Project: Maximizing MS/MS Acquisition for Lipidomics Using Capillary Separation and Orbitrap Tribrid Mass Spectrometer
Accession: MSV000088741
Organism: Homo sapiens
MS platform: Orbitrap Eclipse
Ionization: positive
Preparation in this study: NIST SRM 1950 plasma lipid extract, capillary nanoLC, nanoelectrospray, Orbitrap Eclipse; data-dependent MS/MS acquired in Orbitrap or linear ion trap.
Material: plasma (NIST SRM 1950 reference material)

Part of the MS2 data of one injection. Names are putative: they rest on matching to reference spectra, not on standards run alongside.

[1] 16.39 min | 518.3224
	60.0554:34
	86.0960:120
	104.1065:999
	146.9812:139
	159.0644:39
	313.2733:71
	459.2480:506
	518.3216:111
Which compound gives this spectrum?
Lipid LPC 16:0 (C24H50NO7P, [M+Na]+), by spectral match. The spectrum gives chain length, not branching or attachment site. (lysophosphatidylcholine).
Annotated peaks: 86.0960 C5H12N+ | 104.1065 C5H14NO+ | 146.9812 C2H5NaO4P+ | 313.2733 C19H37O3+ | 459.2480 C21H41NaO7P+ (loss of C3H9N) | 518.3216 C24H50NNaO7P+ (precursor)

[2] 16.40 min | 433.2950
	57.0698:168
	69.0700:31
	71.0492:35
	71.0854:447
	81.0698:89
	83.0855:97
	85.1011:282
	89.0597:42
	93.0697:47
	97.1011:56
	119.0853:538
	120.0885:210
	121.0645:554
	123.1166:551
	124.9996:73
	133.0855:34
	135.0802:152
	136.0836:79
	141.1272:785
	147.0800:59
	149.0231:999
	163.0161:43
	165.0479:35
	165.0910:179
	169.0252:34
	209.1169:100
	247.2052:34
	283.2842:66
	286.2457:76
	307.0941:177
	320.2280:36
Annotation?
The ion is C26H41O5+. Confidence 0.94.
Annotated peaks: 57.0698 C4H9+ | 71.0854 C5H11+ | 81.0698 C6H9+ | 83.0855 C6H11+ | 85.1011 C6H13+ | 93.0697 C7H9+ | 97.1011 C7H13+ | 119.0853 C9H11+ | 121.0645 C8H9O+ | 123.1166 C9H15+ | 135.0802 C9H11O+ | 141.1272 C9H17O+ | 147.0800 C10H11O+ | 149.0231 C8H5O3+ | 165.0910 C10H13O2+ | 209.1169 C12H17O3+

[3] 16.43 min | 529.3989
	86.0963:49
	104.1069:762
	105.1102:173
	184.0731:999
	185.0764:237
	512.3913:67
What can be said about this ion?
No annotation.

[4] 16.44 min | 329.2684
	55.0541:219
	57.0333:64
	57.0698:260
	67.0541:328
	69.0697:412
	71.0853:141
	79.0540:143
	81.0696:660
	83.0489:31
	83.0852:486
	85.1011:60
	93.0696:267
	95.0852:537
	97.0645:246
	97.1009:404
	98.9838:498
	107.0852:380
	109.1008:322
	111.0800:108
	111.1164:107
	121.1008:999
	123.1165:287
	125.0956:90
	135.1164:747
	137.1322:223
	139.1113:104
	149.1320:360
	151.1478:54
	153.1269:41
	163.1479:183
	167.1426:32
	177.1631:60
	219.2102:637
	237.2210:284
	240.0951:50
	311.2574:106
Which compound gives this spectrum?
Lipid MG 16:1 (C19H36O4, [M+H]+); chains and positions are not fixed. Confidence 0.98.
Annotated peaks: 55.0541 C4H7+ | 57.0333 C3H5O+ | 57.0698 C4H9+ | 67.0541 C5H7+ | 69.0697 C5H9+ | 71.0853 C5H11+ | 79.0540 C6H7+ | 81.0696 C6H9+ | 83.0852 C6H11+ | 85.1011 C6H13+ | 93.0696 C7H9+ | 95.0852 C7H11+ | 97.0645 C6H9O+ | 97.1009 C7H13+ | 107.0852 C8H11+ | 109.1008 C8H13+ | 111.0800 C7H11O+ | 111.1164 C8H15+ | 121.1008 C9H13+ | 123.1165 C9H15+ | 125.0956 C8H13O+ | 135.1164 C10H15+ | 137.1322 C10H17+ | 139.1113 C9H15O+ | 149.1320 C11H17+ | 151.1478 C11H19+ | 153.1269 C10H17O+ | 163.1479 C12H19+ | 177.1631 C13H21+ | 219.2102 C16H27+ | 237.2210 C16H29O+ (loss of C3H8O3) | 311.2574 C19H35O3+ (loss of H2O)

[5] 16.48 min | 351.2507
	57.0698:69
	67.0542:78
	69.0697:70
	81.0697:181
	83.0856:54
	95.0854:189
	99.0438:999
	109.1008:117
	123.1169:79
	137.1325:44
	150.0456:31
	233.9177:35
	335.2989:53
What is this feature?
Lipid MG 16:1 (C19H36O4, [M+Na]+); chains and positions are not fixed. This ion alone may not settle the call. Confidence 0.91.
Annotated peaks: 57.0698 C4H9+ | 67.0542 C5H7+ | 69.0697 C5H9+ | 81.0697 C6H9+ | 83.0856 C6H11+ | 95.0854 C7H11+ | 99.0438 C5H7O2+ | 109.1008 C8H13+ | 123.1169 C9H15+ | 137.1325 C10H17+

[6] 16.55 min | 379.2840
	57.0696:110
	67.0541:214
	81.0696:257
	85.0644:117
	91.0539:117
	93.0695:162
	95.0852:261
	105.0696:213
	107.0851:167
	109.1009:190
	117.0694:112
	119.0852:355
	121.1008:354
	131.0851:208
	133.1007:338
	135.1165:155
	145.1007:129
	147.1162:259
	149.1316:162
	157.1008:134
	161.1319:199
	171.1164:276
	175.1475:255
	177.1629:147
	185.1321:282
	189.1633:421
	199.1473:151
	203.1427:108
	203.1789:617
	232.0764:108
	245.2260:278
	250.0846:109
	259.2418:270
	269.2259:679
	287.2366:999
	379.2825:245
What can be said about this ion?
The ion is C23H39O4+. Confidence 1.00.
Annotated peaks: 57.0696 C4H9+ | 67.0541 C5H7+ | 81.0696 C6H9+ | 85.0644 C5H9O+ | 91.0539 C7H7+ | 93.0695 C7H9+ | 95.0852 C7H11+ | 105.0696 C8H9+ | 107.0851 C8H11+ | 109.1009 C8H13+ | 117.0694 C9H9+ | 119.0852 C9H11+ | 121.1008 C9H13+ | 131.0851 C10H11+ | 133.1007 C10H13+ | 135.1165 C10H15+ | 145.1007 C11H13+ | 147.1162 C11H15+ | 149.1316 C11H17+ | 157.1008 C12H13+ | 161.1319 C12H17+ | 171.1164 C13H15+ | 175.1475 C13H19+ | 177.1629 C13H21+ | 185.1321 C14H17+ | 189.1633 C14H21+ | 199.1473 C15H19+ | 203.1427 C14H19O+ | 203.1789 C15H23+ | 245.2260 C18H29+ | 259.2418 C19H31+ | 269.2259 C20H29+ | 287.2366 C20H31O+ (loss of C3H8O3) | 379.2825 C23H39O4+ (precursor)

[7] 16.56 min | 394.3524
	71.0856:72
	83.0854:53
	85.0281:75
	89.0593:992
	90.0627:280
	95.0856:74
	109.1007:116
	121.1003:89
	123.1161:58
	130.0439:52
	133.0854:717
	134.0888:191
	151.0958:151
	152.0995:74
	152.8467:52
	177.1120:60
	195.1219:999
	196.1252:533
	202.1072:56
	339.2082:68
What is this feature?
Likely formula C21H44O5 ([M+NH4]+, ion C21H48NO5+). Likely class: Organooxygen compounds. Confidence 0.95.
Structure candidates for C21H44O5 [M+NH4]+, most likely first: 2-[2-[2-(2-tridecoxyethoxy)ethoxy]ethoxy]ethanol, CCCCCCCCCCCCCOCCOCCOCCOCCO: 13% | 2-[2-[2-(2-tridecan-7-yloxyethoxy)ethoxy]ethoxy]ethanol, CCCCCCC(CCCCCC)OCCOCCOCCOCCO: 6% | CCCCCCCCCCCC(C)OCCOCCOCCOCCO (in silico): 4% | none of these: 77%
Annotated peaks: 71.0856 C5H11+ | 83.0854 C6H11+ | 85.0281 C4H5O2+ | 95.0856 C7H11+ | 109.1007 C8H13+ | 121.1003 C9H13+ | 123.1161 C9H15+ | 151.0958 C6H15O4+ | 195.1219 C8H19O5+

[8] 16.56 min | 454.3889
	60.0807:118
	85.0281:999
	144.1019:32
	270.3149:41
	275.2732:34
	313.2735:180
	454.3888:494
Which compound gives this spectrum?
[M+H]+ of CAR 20:1, C27H51NO4 (rule-based lipid annotation).
Annotated peaks: 60.0807 C3H10N+ | 85.0281 C4H5O2+ | 270.3149 C18H40N+ | 313.2735 C19H37O3+ | 454.3888 C27H52NO4+ (precursor)

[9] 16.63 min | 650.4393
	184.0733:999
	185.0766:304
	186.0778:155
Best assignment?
The ion is C33H65NO9P+. Likely class: Glycerophospholipids. Confidence 1.00.
Annotated peaks: 184.0733 C5H15NO4P+

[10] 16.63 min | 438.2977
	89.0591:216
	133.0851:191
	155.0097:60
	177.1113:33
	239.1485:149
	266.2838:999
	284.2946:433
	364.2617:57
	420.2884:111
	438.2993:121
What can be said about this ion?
C21H44NO6P, seen as [M+H]+: LPE O-16:1. Class: ether lysophosphatidylethanolamine.
Annotated peaks: 266.2838 C18H36N+ | 284.2946 C18H38NO+ | 438.2993 C21H45NO6P+ (precursor)

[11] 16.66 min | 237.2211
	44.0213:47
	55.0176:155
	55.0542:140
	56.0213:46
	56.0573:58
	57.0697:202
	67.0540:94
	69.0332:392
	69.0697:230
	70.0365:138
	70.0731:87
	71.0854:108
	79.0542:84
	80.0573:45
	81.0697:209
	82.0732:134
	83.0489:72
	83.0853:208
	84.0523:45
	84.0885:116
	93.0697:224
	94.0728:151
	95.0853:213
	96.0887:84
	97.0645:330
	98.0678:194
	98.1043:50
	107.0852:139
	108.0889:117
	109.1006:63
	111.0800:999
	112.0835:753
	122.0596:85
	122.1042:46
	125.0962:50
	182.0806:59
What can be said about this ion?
The ion is C16H29O+. Confidence 1.00.
Annotated peaks: 55.0176 C3H3O+ | 55.0542 C4H7+ | 57.0697 C4H9+ | 67.0540 C5H7+ | 69.0332 C4H5O+ | 69.0697 C5H9+ | 71.0854 C5H11+ | 79.0542 C6H7+ | 81.0697 C6H9+ | 83.0489 C5H7O+ | 83.0853 C6H11+ | 93.0697 C7H9+ | 95.0853 C7H11+ | 97.0645 C6H9O+ | 107.0852 C8H11+ | 109.1006 C8H13+ | 111.0800 C7H11O+ | 125.0962 C8H13O+

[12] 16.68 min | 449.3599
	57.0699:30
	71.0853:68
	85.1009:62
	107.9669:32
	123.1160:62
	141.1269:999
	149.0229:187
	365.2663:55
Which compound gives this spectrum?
Likely formula C26H50O4 ([M+Na]+, ion C26H50NaO4+). Likely class: Fatty Acyls. This ion alone may not settle the call. Confidence 0.92.
Annotated peaks: 71.0853 C5H11+ | 85.1009 C6H13+ | 123.1160 C9H15+ | 141.1269 C9H17O+ | 365.2663 C20H38NaO4+ (loss of C6H12)

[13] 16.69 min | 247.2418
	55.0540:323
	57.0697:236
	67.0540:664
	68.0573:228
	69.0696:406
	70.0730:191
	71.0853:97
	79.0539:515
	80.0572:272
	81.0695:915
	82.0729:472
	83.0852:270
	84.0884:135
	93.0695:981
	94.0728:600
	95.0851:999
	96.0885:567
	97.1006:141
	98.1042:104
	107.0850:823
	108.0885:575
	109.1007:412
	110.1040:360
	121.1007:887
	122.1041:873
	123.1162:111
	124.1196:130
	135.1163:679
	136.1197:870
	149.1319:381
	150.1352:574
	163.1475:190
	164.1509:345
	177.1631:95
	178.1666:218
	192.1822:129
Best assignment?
The ion is C18H31+. Confidence 1.00.
Annotated peaks: 55.0540 C4H7+ | 57.0697 C4H9+ | 67.0540 C5H7+ | 69.0696 C5H9+ | 71.0853 C5H11+ | 79.0539 C6H7+ | 81.0695 C6H9+ | 83.0852 C6H11+ | 93.0695 C7H9+ | 95.0851 C7H11+ | 97.1006 C7H13+ | 107.0850 C8H11+ | 109.1007 C8H13+ | 121.1007 C9H13+ | 123.1162 C9H15+ | 135.1163 C10H15+ | 149.1319 C11H17+ (loss of C7H14) | 163.1475 C12H19+ (loss of C6H12) | 177.1631 C13H21+ (loss of C5H10)

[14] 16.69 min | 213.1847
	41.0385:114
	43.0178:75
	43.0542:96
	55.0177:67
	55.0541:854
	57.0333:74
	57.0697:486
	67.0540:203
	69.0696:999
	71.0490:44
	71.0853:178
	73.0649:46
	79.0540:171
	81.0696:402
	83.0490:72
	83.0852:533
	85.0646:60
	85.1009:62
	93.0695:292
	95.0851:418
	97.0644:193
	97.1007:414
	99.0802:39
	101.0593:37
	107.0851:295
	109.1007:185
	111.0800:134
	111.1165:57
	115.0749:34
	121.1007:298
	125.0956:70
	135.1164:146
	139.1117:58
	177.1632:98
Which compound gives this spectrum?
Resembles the [M+H]+ spectrum of FA 14:1 (m/z 227.2006); the precursor differs by -CH2. Formula C13H24O2, [M+H]+. Reads as one CH2 fewer (demethylated form or lower homolog).
Annotated peaks: 41.0385 C3H5+ | 43.0178 C2H3O+ | 43.0542 C3H7+ | 55.0541 C4H7+ | 57.0333 C3H5O+ | 57.0697 C4H9+ | 67.0540 C5H7+ | 69.0696 C5H9+ | 71.0490 C4H7O+ | 71.0853 C5H11+ | 73.0649 C4H9O+ | 79.0540 C6H7+ | 81.0696 C6H9+ | 83.0490 C5H7O+ | 83.0852 C6H11+ | 85.0646 C5H9O+ | 85.1009 C6H13+ | 93.0695 C7H9+ | 95.0851 C7H11+ | 97.0644 C6H9O+ | 97.1007 C7H13+ | 99.0802 C6H11O+ | 101.0593 C5H9O2+ | 107.0851 C8H11+ | 109.1007 C8H13+ | 111.0800 C7H11O+ | 111.1165 C8H15+ | 115.0749 C6H11O2+ (loss of C7H14) | 125.0956 C8H13O+ (loss of C5H12O) | 135.1164 C10H15+ (loss of C3H10O2) | 139.1117 C9H15O+ (loss of C4H10O) | 177.1632 C13H21+ (loss of 2 H2O)

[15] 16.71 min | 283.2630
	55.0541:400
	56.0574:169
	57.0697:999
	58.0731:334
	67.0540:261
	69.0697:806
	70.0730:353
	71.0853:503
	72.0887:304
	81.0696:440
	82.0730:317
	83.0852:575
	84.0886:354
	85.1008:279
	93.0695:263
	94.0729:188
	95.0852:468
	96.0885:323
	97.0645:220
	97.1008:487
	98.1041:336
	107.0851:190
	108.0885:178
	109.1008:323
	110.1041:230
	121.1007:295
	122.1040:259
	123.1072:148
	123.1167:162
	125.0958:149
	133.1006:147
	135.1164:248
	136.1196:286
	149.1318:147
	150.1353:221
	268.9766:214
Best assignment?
The ion is C18H35O2+. Confidence 1.00.
Annotated peaks: 55.0541 C4H7+ | 57.0697 C4H9+ | 67.0540 C5H7+ | 69.0697 C5H9+ | 71.0853 C5H11+ | 81.0696 C6H9+ | 83.0852 C6H11+ | 85.1008 C6H13+ | 93.0695 C7H9+ | 95.0852 C7H11+ | 97.0645 C6H9O+ | 97.1008 C7H13+ | 107.0851 C8H11+ | 109.1008 C8H13+ | 121.1007 C9H13+ | 123.1167 C9H15+ | 125.0958 C8H13O+ | 133.1006 C10H13+ | 135.1164 C10H15+ | 149.1318 C11H17+

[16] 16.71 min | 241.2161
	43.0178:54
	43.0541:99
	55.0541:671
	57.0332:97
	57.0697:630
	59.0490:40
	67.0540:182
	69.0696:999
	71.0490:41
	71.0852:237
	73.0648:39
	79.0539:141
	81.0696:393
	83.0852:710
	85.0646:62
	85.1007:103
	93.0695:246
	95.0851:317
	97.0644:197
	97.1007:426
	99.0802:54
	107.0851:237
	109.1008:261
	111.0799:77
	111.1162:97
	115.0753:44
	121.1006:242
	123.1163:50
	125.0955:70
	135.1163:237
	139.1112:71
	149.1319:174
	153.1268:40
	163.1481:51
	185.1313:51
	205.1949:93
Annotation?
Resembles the [M+H]+ spectrum of FA 14:1 (m/z 227.2006); the precursor differs by +CH2. So [M+H]+ of C15H28O2. Most simply one more CH2 (methylated form or homolog), position undetermined.
Annotated peaks: 55.0541 C4H7+ | 57.0332 C3H5O+ | 57.0697 C4H9+ | 59.0490 C3H7O+ | 67.0540 C5H7+ | 69.0696 C5H9+ | 71.0490 C4H7O+ | 71.0852 C5H11+ | 73.0648 C4H9O+ | 79.0539 C6H7+ | 81.0696 C6H9+ | 83.0852 C6H11+ | 85.0646 C5H9O+ | 85.1007 C6H13+ | 93.0695 C7H9+ | 95.0851 C7H11+ | 97.0644 C6H9O+ | 97.1007 C7H13+ | 99.0802 C6H11O+ | 107.0851 C8H11+ | 109.1008 C8H13+ | 111.0799 C7H11O+ | 111.1162 C8H15+ | 115.0753 C6H11O2+ | 121.1006 C9H13+ | 123.1163 C9H15+ | 125.0955 C8H13O+ | 139.1112 C9H15O+ | 153.1268 C10H17O+ (loss of C5H12O) | 163.1481 C12H19+ (loss of C3H10O2) | 205.1949 C15H25+ (loss of 2 H2O)

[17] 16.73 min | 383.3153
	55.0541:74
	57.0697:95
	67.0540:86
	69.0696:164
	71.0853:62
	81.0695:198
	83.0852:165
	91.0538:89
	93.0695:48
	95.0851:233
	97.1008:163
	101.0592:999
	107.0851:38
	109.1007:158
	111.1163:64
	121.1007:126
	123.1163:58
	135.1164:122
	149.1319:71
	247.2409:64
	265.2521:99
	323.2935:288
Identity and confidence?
The ion is C23H43O4+. Likely class: Fatty Acyls. Confidence 1.00.
Annotated peaks: 55.0541 C4H7+ | 57.0697 C4H9+ | 67.0540 C5H7+ | 69.0696 C5H9+ | 71.0853 C5H11+ | 81.0695 C6H9+ | 83.0852 C6H11+ | 91.0538 C7H7+ | 93.0695 C7H9+ | 95.0851 C7H11+ | 97.1008 C7H13+ | 101.0592 C5H9O2+ | 109.1007 C8H13+ | 111.1163 C8H15+ | 121.1007 C9H13+ | 123.1163 C9H15+ | 135.1164 C10H15+ | 149.1319 C11H17+ | 247.2409 C18H31+ | 265.2521 C18H33O+ | 323.2935 C21H39O2+ (loss of C2H4O2)

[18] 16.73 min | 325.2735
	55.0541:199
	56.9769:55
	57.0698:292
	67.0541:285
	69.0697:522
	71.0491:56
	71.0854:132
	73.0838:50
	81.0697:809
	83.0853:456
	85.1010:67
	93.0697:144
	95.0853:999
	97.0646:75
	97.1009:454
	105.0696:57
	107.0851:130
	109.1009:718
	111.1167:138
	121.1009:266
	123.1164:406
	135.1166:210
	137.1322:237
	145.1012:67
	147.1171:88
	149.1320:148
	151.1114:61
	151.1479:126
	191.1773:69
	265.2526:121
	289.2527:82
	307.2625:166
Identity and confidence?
The ion is C20H37O3+. Confidence 1.00.
Annotated peaks: 55.0541 C4H7+ | 57.0698 C4H9+ | 67.0541 C5H7+ | 69.0697 C5H9+ | 71.0491 C4H7O+ | 71.0854 C5H11+ | 81.0697 C6H9+ | 83.0853 C6H11+ | 85.1010 C6H13+ | 93.0697 C7H9+ | 95.0853 C7H11+ | 97.0646 C6H9O+ | 97.1009 C7H13+ | 105.0696 C8H9+ | 107.0851 C8H11+ | 109.1009 C8H13+ | 111.1167 C8H15+ | 121.1009 C9H13+ | 123.1164 C9H15+ | 135.1166 C10H15+ | 137.1322 C10H17+ | 145.1012 C11H13+ | 147.1171 C11H15+ | 149.1320 C11H17+ | 151.1114 C10H15O+ | 151.1479 C11H19+ | 265.2526 C18H33O+ (loss of C2H4O2) | 289.2527 C20H33O+ (loss of 2 H2O) | 307.2625 C20H35O2+ (loss of H2O)
